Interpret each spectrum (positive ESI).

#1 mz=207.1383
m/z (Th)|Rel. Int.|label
85.028|999|C4H5O2+ loss of C9H14
123.117|994|C9H15+ loss of C4H4O2
207.138|926|precursor
149.096|732|C10H13O+ loss of C3H6O
147.117|313|C11H15+ loss of C2H4O2
123.081|299|C8H11O+ loss of C5H8O
119.086|274|C9H11+ loss of C4H8O2
109.101|247|C8H13+ loss of C5H6O2
162.055|238|
189.128|237|C13H17O+ loss of H2O
121.101|233|C9H13+ loss of C4H6O2
105.070|229|C8H9+ loss of C5H10O2
107.086|212|C8H11+ loss of C5H8O2
147.081|181|C10H11O+ loss of C3H8O
93.070|169|C7H9+ loss of C6H10O2
145.102|160|C11H13+ loss of C2H6O2
109.065|159|C7H9O+ loss of C6H10O
125.060|150|C7H9O2+ loss of C6H10
ID: Ion formula C13H19O2+; adduct and structure open. (p = 1.00). Eluted at 2.3 min.

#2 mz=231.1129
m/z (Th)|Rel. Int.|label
158.096|999|C11H12N+ loss of C2H3NO2
188.071|301|C11H10NO2+ loss of C2H5N
214.087|278|C13H12NO2+ loss of NH3
168.081|175|C12H10N+ loss of CH5NO2
130.065|167|C9H8N+ indolylmethyl (quinolinium)
231.113|147|precursor
159.100|126|
146.060|118|C9H8NO+ loss of C4H7NO
144.081|66|C10H10N+ loss of C3H5NO2
74.024|62|C2H4NO2+ loss of C11H11N
154.065|62|C11H8N+ loss of C2H7NO2
215.090|44|
ID: Putatively Tetrahydroharman-3-carboxylic acid (C13H14N2O2, [M+H]+): c12ccccc1[nH]c1c2CC(C(=O)O)NC1C. Belongs to Alkaloids and derivatives / Harmala alkaloids. Eluted at 2.3 min.

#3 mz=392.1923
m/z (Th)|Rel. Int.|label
195.102|999|C11H15O3+ loss of C6H15NO6
149.023|213|C8H5O3+
86.097|141|
196.105|122|
163.075|98|C10H11O2+
223.144|73|
167.070|71|C9H11O3+
107.049|70|C7H7O+
116.071|47|
ID: Ion C17H30NO9+, likely [M+NH4]+ of C17H26O9; structure open. (p = 0.99). Eluted at 2.3 min.
Possible structures for C17H26O9 [M+NH4]+ (probability): CCC(O)c1cc(OC)c(OC2OC(CO)C(O)C(O)C2O)c(OC)c1, p=26% | something else, p=74%

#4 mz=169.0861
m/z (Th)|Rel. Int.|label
123.081|999|C8H11O+ loss of CH2O2
95.086|618|C7H11+ loss of C2H2O3
169.086|272|precursor
109.065|271|C7H9O+ loss of C2H4O2
81.070|258|C6H9+ loss of C3H4O3
99.044|247|C5H7O2+ loss of C4H6O
151.076|234|C9H11O2+ loss of H2O
79.054|191|C6H7+ loss of C3H6O3
125.060|168|C7H9O2+ loss of C2H4O
111.044|163|C6H7O2+ loss of C3H6O
105.070|154|C8H9+ loss of CH2O2 + H2O
97.065|136|C6H9O+ loss of C3H4O2
107.086|125|C8H11+ loss of CH2O3
111.081|110|C7H11O+ loss of C2H2O2
93.070|99|C7H9+ loss of C2H4O3
141.091|94|C8H13O2+ loss of CO
124.084|91|
138.092|88|
ID: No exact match. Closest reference: Terrein, CCCC1CC(=O)C(=O)C1=O ([M+H]+ 155.0703), shifted by +14.0157 (+CH2). Formula C9H12O3, [M+H]+. The formula is firmer than the structure. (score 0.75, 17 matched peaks). Eluted at 2.3 min.

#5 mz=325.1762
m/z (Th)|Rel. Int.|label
325.176|999|precursor
225.123|100|C11H17N2O3+ loss of C5H8O2
207.113|81|C11H15N2O2+ loss of C5H10O3
307.165|52|C16H23N2O4+ loss of H2O
101.060|41|C5H9O2+
55.055|29|C4H7+
181.097|16|C9H13N2O2+ loss of C7H12O3
126.055|15|C6H8NO2+ loss of C10H17NO3
226.127|13|
125.071|13|C6H9N2O+
83.049|10|C5H7O+
130.087|10|C6H12NO2+ loss of C10H13NO3
308.169|10|
208.116|9|
84.081|9|C5H10N+
70.065|9|C4H8N+
112.076|8|C6H10NO+
163.087|6|C9H11N2O+ loss of C7H14O4
ID: Ion formula probably C16H25N2O5+. (p = 0.80). Eluted at 2.4 min.

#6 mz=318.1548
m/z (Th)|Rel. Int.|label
158.045|999|C6H8NO4+ loss of C8H16O3
204.051|923|C7H10NO6+ loss of C7H14O
186.040|820|C7H8NO5+ loss of C7H16O2
84.044|372|C4H6NO+
114.055|307|C5H8NO2+
156.066|307|C7H10NO3+ loss of C7H14O4
272.149|293|C13H22NO5+ loss of CH2O2
68.050|178|C4H6N+
318.155|171|precursor
128.071|150|C6H10NO2+ loss of C8H14O5
174.076|130|C7H12NO4+ loss of C7H12O3
112.039|117|C5H6NO2+
140.035|97|C6H6NO3+ loss of C8H18O4
71.086|93|C5H11+
265.143|88|
159.048|86|
99.081|76|C6H11O+
99.044|73|C5H7O2+
ID: Ion C14H24NO7+, likely [M+H]+ of C14H23NO7; structure open. (p = 0.98). Eluted at 2.4 min.

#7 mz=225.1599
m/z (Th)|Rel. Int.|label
225.160|999|precursor
207.149|634|C12H19N2O+ loss of H2O
208.153|93|
179.154|47|C11H19N2+ loss of CH2O2
155.070|32|
181.050|30|
ID: Ion C12H21N2O2+, likely [M+H]+ of C12H20N2O2; structure open. (p = 0.96). Eluted at 2.4 min.
Possible structures for C12H20N2O2 [M+H]+ (probability): 8-(1-methylimidazol-2-yl)octanoic acid, Cn1ccnc1CCCCCCCC(=O)O, p=16% | something else, p=84%

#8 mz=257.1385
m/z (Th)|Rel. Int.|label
137.060|999|C8H9O2+ loss of C5H12O3
133.065|729|C9H9O+ loss of C4H12O4
165.091|374|C10H13O2+ loss of C3H8O3
167.086|243|C13H11+ loss of H10O5
156.081|179|
105.070|177|C8H9+ loss of C5H12O5
101.060|134|C5H9O2+ loss of C8H12O3
99.044|133|C5H7O2+ loss of C8H14O3
123.081|122|C8H11O+ loss of C5H10O4
141.091|115|C8H13O2+ loss of C5H8O3
111.081|102|C7H11O+ loss of C6H10O4
97.065|102|C6H9O+ loss of C7H12O4
109.065|100|C7H9O+ loss of C6H12O4
138.063|93|
153.091|85|C9H13O2+ loss of C4H8O3
95.049|85|C6H7O+ loss of C7H14O4
70.065|84|
205.122|80|
ID: Ion formula C13H21O5+; adduct and structure open. (p = 0.99). Eluted at 2.4 min.

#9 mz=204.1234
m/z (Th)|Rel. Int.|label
123.081|999|C8H11O+ loss of CH7NO3
187.097|644|C9H15O4+ loss of NH3
141.091|379|C8H13O2+ loss of CH5NO2
169.086|362|C9H13O3+ loss of H2O + NH3
151.076|328|C9H11O2+ loss of 2 H2O + NH3
95.086|251|C7H11+ loss of C2H7NO4
81.070|219|C6H9+ loss of C3H9NO4
124.084|94|
79.054|87|C6H7+ loss of C3H11NO4
188.100|80|
105.070|80|C8H9+ loss of CH9NO4
159.044|52|
ID: Ion C9H18NO4+, likely [M+NH4]+ of C9H14O4; structure open. (p = 0.98). Eluted at 2.4 min.

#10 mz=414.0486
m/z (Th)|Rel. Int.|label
85.029|999|C4H5O2+
198.993|852|C6H9Cl2O3+
200.990|284|
180.982|262|C6H7Cl2O2+
163.016|185|C6H8ClO3+
121.005|161|C4H6ClO2+
57.034|112|C3H5O+
216.019|108|C6H12Cl2NO3+ loss of C6H11ClO5
145.005|92|C6H6ClO2+
216.064|80|C6H15ClNO5+ loss of C6H8Cl2O3
182.979|73|
84.081|70|
162.032|69|C6H9ClNO2+
181.026|58|C6H10ClO4+
198.053|54|C6H13ClNO4+
127.039|52|C6H7O3+
97.028|52|C5H5O2+
81.034|50|C5H5O+
ID: Ion formula C12H23Cl3NO8+; adduct and structure open. (p = 1.00). Eluted at 2.4 min.

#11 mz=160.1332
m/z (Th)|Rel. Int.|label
62.060|999|C2H8NO+ loss of C6H10O
113.964|672|
145.052|393|
71.086|390|C5H11+ loss of C3H7NO2
143.107|200|C8H15O2+ loss of NH3
99.080|199|C6H11O+ loss of C2H7NO
117.058|199|
131.975|174|
72.937|132|
128.050|123|
160.133|111|precursor
119.086|93|
142.123|82|C8H16NO+ loss of H2O
90.948|65|
141.959|60|
129.058|57|
105.070|56|
146.055|47|
ID: Ion formula C8H18NO2+; adduct and structure open. (p = 1.00). Eluted at 2.4 min.

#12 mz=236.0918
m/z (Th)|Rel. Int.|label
121.029|999|C7H5O2+ loss of C5H9NO2
116.071|235|C5H10NO2+ loss of C7H4O2
70.065|145|C4H8N+ loss of C8H6O4
59.050|82|C3H7O+ loss of C9H7NO3
122.032|76|
236.092|58|precursor
ID: Ion C12H14NO4+, likely [M+H]+ of C12H13NO4; structure open. (p = 0.95). Eluted at 2.4 min.

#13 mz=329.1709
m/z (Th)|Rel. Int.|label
142.050|999|C6H8NO3+ loss of C9H17NO3
96.044|295|C5H6NO+
72.081|104|C4H10N+
143.053|68|
171.149|64|C9H19N2O+ loss of C6H6O5
ID: Ion formula probably C15H25N2O6+. (p = 0.51). Eluted at 2.4 min.

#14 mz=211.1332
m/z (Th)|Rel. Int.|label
149.060|999|C9H9O2+ loss of C3H10O
99.044|680|C5H7O2+ loss of C7H12O
153.091|670|C9H13O2+ loss of C3H6O
105.034|562|C7H5O+ loss of C5H14O2
109.065|357|C7H9O+ loss of C5H10O2
133.101|316|C10H13+ loss of C2H6O3
107.086|304|C8H11+ loss of C4H8O3
135.081|285|C9H11O+ loss of C3H8O2
177.091|284|C11H13O2+ loss of CH6O
93.070|282|C7H9+ loss of C5H10O3
95.049|282|C6H7O+ loss of C6H12O2
71.049|224|C4H7O+ loss of C8H12O2
193.084|196|
194.118|189|
119.086|184|C9H11+ loss of C3H8O3
151.112|183|C10H15O+ loss of C2H4O2
195.102|174|C11H15O3+ loss of CH4
149.096|169|C10H13O+ loss of C2H6O2
ID: Formula only (level 4): ion C12H19O3+; adduct uncertain. Eluted at 2.5 min.

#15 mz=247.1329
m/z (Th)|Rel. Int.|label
199.112|999|C14H15O+ loss of CH4O2
247.133|722|precursor
123.081|647|C8H11O+ loss of C7H8O2
95.049|553|C6H7O+ loss of C9H12O2
145.101|398|C11H13+ loss of C4H6O3
159.081|394|C11H11O+ loss of C4H8O2
211.133|383|
211.112|382|C15H15O+ loss of 2 H2O
153.091|369|C9H13O2+ loss of C6H6O
83.086|354|C6H11+ loss of C9H8O3
119.086|350|C9H11+ loss of C6H8O3
131.086|335|C10H11+ loss of C5H8O3
229.122|335|C15H17O2+ loss of H2O
135.081|331|C9H11O+ loss of C6H8O2
124.087|325|
105.070|319|C8H9+ loss of C7H10O3
213.112|289|
217.122|276|C14H17O2+ loss of CH2O
ID: Ion formula C15H19O3+; adduct and structure open. (p = 1.00). Eluted at 2.5 min.

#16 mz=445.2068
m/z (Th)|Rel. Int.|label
265.143|999|C15H21O4+ loss of C6H12O6
193.086|231|C11H13O3+
247.133|201|C15H19O3+ loss of C6H14O7
111.044|192|C6H7O2+
266.147|173|
175.076|112|C11H11O2+
199.112|92|C14H15O+
217.122|81|C14H17O2+
159.117|77|C12H15+
187.112|72|C13H15O+
147.081|66|C10H11O+
229.122|63|C15H17O2+
159.081|62|C11H11O+
211.112|61|C15H15O+
145.101|59|C11H13+
95.049|55|C6H7O+
155.107|55|
119.086|52|C9H11+
ID: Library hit: CC(C=CC1(O)C2(C)COC1(C)CC(OC1OC(CO)C(O)C(O)C1O)C2)=CC(=O)O; C21H32O10; [M+H]+. Stereochemistry is not determined. Belongs to Prenol lipids. Eluted at 2.5 min.

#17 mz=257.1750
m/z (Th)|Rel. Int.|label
111.081|999|C7H11O+ loss of C7H14O3
125.096|212|C8H13O+ loss of C6H12O3
123.081|197|C8H11O+ loss of C6H14O3
97.065|188|C6H9O+ loss of C8H16O3
223.133|159|C13H19O3+ loss of CH6O
205.123|154|C13H17O2+ loss of CH8O2
99.044|125|C5H7O2+ loss of C9H18O2
163.112|120|C11H15O+ loss of C3H10O3
221.154|117|C14H21O2+ loss of 2 H2O
95.086|109|C7H11+ loss of C7H14O4
85.065|108|C5H9O+ loss of C9H16O3
181.123|108|C11H17O2+ loss of C3H8O2
84.081|107|
141.091|102|C8H13O2+ loss of C6H12O2
199.097|95|C10H15O4+ loss of C4H10
127.076|91|C7H11O2+ loss of C7H14O2
93.070|90|C7H9+ loss of C7H16O4
145.101|88|C11H13+ loss of C3H12O4
ID: Formula only (level 4): ion C14H25O4+; adduct uncertain. Eluted at 2.5 min.

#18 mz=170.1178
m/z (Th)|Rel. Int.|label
107.086|999|C8H11+ loss of CH5NO2
125.096|970|C8H13O+ loss of CH3NO
97.101|870|C7H13+ loss of C2H3NO2
170.118|819|precursor
138.092|680|C8H12NO+ loss of CH4O
83.086|665|C6H11+ loss of C3H5NO2
55.055|520|C4H7+ loss of C5H9NO2
79.054|485|C6H7+ loss of C3H9NO2
93.070|429|C7H9+ loss of C2H7NO2
135.081|425|C9H11O+ loss of H2O + NH3
124.112|421|C8H14N+ loss of CH2O2
100.112|412|C6H14N+ loss of C3H2O2
95.086|403|C7H11+ loss of C2H5NO2
110.097|332|C7H12N+ loss of C2H4O2
67.055|301|C5H7+ loss of C4H9NO2
110.060|295|C6H8NO+ loss of C3H8O
111.081|280|C7H11O+ loss of C2H5NO
142.123|252|C8H16NO+ loss of CO
ID: Ion formula C9H16NO2+; adduct and structure open. (p = 1.00). Eluted at 2.5 min.

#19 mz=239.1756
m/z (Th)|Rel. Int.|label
144.081|999|C10H10N+ loss of C3H13NO2
239.175|740|precursor
221.165|192|C13H21N2O+ loss of H2O
145.084|125|
111.081|121|C7H11O+ loss of C6H12N2O
89.060|120|
99.044|88|C5H7O2+ loss of C8H16N2
163.075|62|
205.086|52|
123.081|49|C8H11O+ loss of C5H12N2O
105.034|46|C7H5O+ loss of C6H18N2O
95.049|44|C6H7O+ loss of C7H16N2O
133.086|44|
153.091|40|C9H13O2+ loss of C4H10N2
ID: Ion formula probably C13H23N2O2+. (p = 0.76). Eluted at 2.5 min.

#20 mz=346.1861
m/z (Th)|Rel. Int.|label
107.049|999|C7H7O+
149.096|375|C10H13O+ loss of C6H15NO6
187.144|196|
85.029|194|C4H5O2+
86.097|155|
137.060|92|C8H9O2+
108.053|85|
127.039|60|C6H7O3+
99.044|53|C5H7O2+
95.049|50|C6H7O+
70.065|49|
69.034|49|C4H5O+
55.055|48|C4H7+
173.060|48|C11H9O2+ loss of C5H19NO5
97.029|44|C5H5O2+
109.065|43|C7H9O+
121.065|41|C8H9O+
145.050|41|C6H9O4+
ID: Ion formula C16H28NO7+; adduct and structure open. (p = 1.00). Eluted at 2.5 min.

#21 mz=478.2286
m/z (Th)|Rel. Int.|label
115.039|999|C5H7O3+
107.049|742|C7H7O+
97.029|689|C5H5O2+
133.050|581|C5H9O4+
87.044|433|C4H7O2+
69.034|388|C4H5O+
149.060|366|C9H9O2+
85.029|352|C4H5O2+
149.096|315|C10H13O+
173.096|157|C12H13O+
150.076|150|C5H12NO4+
191.107|127|C12H15O2+
145.050|121|C6H9O4+
203.071|108|C12H11O3+
245.117|103|C15H17O3+
127.039|99|C6H7O3+
173.060|93|C11H9O2+
131.049|80|C9H7O+
ID: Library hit: CC(CCc1ccc(O)cc1)OC1OC(COC2OCC(O)(CO)C2O)C(O)C(O)C1O; C21H32O11; [M+NH4]+. Regioisomers cannot be ruled out by MS2. Eluted at 2.5 min.

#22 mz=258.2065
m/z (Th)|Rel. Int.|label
258.207|999|precursor
240.196|365|C14H26NO2+ loss of H2O
111.081|258|C7H11O+ loss of C7H17NO2
125.096|122|C8H13O+ loss of C6H15NO2
207.102|116|
225.112|116|
243.123|108|
205.123|96|
223.133|90|
141.091|86|C8H13O2+ loss of C6H15NO
101.060|85|C5H9O2+ loss of C9H19NO
207.138|83|
97.065|83|C6H9O+ loss of C8H19NO2
95.086|80|C7H11+ loss of C7H17NO3
95.049|77|C6H7O+ loss of C8H21NO2
99.044|75|C5H7O2+ loss of C9H21NO
222.185|66|C14H24NO+ loss of 2 H2O
189.092|66|
ID: Ion C14H28NO3+, likely [M+H]+ of C14H27NO3; structure open. (p = 0.91). Eluted at 2.5 min.
Possible structures for C14H27NO3 [M+H]+ (probability): CC1NC(CCCCCCCC(=O)O)CCC1O, p=12% | something else, p=88%

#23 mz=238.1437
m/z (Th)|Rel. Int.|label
238.144|999|precursor
220.133|770|C13H18NO2+ loss of H2O
144.081|656|C10H10N+ loss of C3H10O3
111.081|438|C7H11O+ loss of C6H9NO2
222.160|238|
89.060|203|
70.065|132|C4H8N+ loss of C9H12O3
221.165|128|
163.075|111|C10H11O2+ loss of C3H9NO
161.096|111|C11H13O+ loss of C2H7NO2
221.138|104|
192.139|100|C12H18NO+ loss of CH2O2
133.086|98|
99.044|92|C5H7O2+ loss of C8H13NO
105.034|86|C7H5O+ loss of C6H15NO2
125.096|83|C8H13O+ loss of C5H7NO2
221.154|74|
59.050|71|C3H7O+ loss of C10H13NO2
ID: Ion formula C13H20NO3+; adduct and structure open. (p = 0.98). Eluted at 2.5 min.

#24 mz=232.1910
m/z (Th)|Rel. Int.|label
232.191|999|precursor
72.081|640|C4H10N+ loss of C8H16O3
86.097|597|C5H12N+ loss of C7H14O3
153.091|541|
135.117|476|C10H15+ loss of C2H11NO3
121.101|401|C9H13+ loss of C3H13NO3
214.180|377|C12H24NO2+ loss of H2O
112.076|327|C6H10NO+ loss of C6H16O2
214.144|323|
196.134|269|
55.055|260|C4H7+ loss of C8H19NO3
107.086|232|C8H11+ loss of C4H15NO3
181.086|222|
83.086|189|C6H11+ loss of C6H15NO3
199.097|185|
149.096|165|
93.070|161|C7H9+ loss of C5H17NO3
114.128|159|C7H16N+ loss of C5H10O3
ID: Ion C12H26NO3+, likely [M+H]+ of C12H25NO3; structure open. (p = 0.91). Eluted at 2.6 min.

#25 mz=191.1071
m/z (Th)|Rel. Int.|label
163.112|999|C11H15O+ loss of CO
146.060|958|
133.102|859|C10H13+ loss of C2H2O2
131.086|497|C10H11+ loss of C2H4O2
145.102|403|C11H13+ loss of CH2O2
135.117|393|C10H15+ loss of C2O2
119.086|322|C9H11+ loss of C3H4O2
191.107|304|precursor
105.070|261|C8H9+ loss of C4H6O2
107.086|236|C8H11+ loss of C4H4O2
149.096|230|C10H13O+ loss of C2H2O
147.117|223|C11H15+ loss of CO2
93.070|219|C7H9+ loss of C5H6O2
173.133|212|
79.054|142|C6H7+ loss of C6H8O2
135.081|139|C9H11O+ loss of C3H4O
91.054|139|C7H7+ loss of C5H8O2
121.101|121|C9H13+ loss of C3H2O2
ID: Ion formula C12H15O2+; adduct and structure open. (p = 0.99). Eluted at 2.6 min.

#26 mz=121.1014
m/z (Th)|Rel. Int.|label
121.101|999|precursor
93.070|795|C7H9+ loss of C2H4
79.054|626|C6H7+ loss of C3H6
79.018|576|
70.013|253|
67.055|249|C5H7+ loss of C4H6
105.070|176|C8H9+ loss of CH4
88.023|157|
95.086|141|C7H11+ loss of C2H2
56.965|110|
95.049|95|
91.054|84|C7H7+ loss of C2H6
81.070|79|C6H9+ loss of C3H4
94.073|56|
55.055|51|C4H7+ loss of C5H6
103.054|43|
80.058|41|
116.966|32|
ID: Ion formula C9H13+; adduct and structure open. (p = 0.93). Eluted at 2.6 min.

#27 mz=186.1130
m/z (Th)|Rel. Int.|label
126.092|999|C7H12NO+ loss of C2H4O2
186.113|328|precursor
83.086|118|C6H11+ loss of C3H5NO3
127.095|81|
123.081|69|C8H11O+ loss of CH5NO2
55.055|55|C4H7+ loss of C5H9NO3
ID: Ion formula C9H16NO3+; adduct and structure open. (p = 0.99). Eluted at 2.6 min.

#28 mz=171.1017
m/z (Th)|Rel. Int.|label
143.107|999|C8H15O2+ loss of CO
125.096|605|C8H13O+ loss of CH2O2
107.086|482|C8H11+ loss of CH2O2 + H2O
100.112|348|
153.091|293|C9H13O2+ loss of H2O
71.049|286|C4H7O+ loss of C5H8O2
97.101|161|C7H13+ loss of C2H2O3
109.101|159|C8H13+ loss of CH2O3
81.070|137|C6H9+ loss of C3H6O3
93.070|123|C7H9+ loss of C2H6O3
83.086|122|C6H11+ loss of C3H4O3
55.055|117|C4H7+ loss of C5H8O3
171.102|114|precursor
111.081|112|C7H11O+ loss of C2H4O2
85.065|107|C5H9O+ loss of C4H6O2
111.044|97|C6H7O2+ loss of C3H8O
99.044|97|C5H7O2+ loss of C4H8O
67.055|95|C5H7+ loss of C4H8O3
ID: Ion C9H15O3+, likely [M+H]+ of C9H14O3; structure open. (p = 0.91). Eluted at 2.6 min.

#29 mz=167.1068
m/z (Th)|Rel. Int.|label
149.096|999|C10H13O+ loss of H2O
107.086|910|C8H11+ loss of C2H4O2
167.107|691|precursor
109.065|473|C7H9O+ loss of C3H6O
84.960|341|
121.101|273|C9H13+ loss of CH2O2
81.070|179|C6H9+ loss of C4H6O2
93.070|150|C7H9+ loss of C3H6O2
150.100|138|
79.054|128|C6H7+ loss of C4H8O2
131.086|99|C10H11+ loss of 2 H2O
123.081|91|C8H11O+ loss of C2H4O
108.089|86|
105.070|73|C8H9+ loss of C2H6O2
123.117|68|C9H15+ loss of CO2
120.081|58|
71.049|57|C4H7O+ loss of C6H8O
127.076|57|C7H11O2+ loss of C3H4
ID: Ion formula C10H15O2+; adduct and structure open. (p = 1.00). Eluted at 2.6 min.

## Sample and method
Organism or sample type: Homo sapiens
MS platform: Q Exactive
Study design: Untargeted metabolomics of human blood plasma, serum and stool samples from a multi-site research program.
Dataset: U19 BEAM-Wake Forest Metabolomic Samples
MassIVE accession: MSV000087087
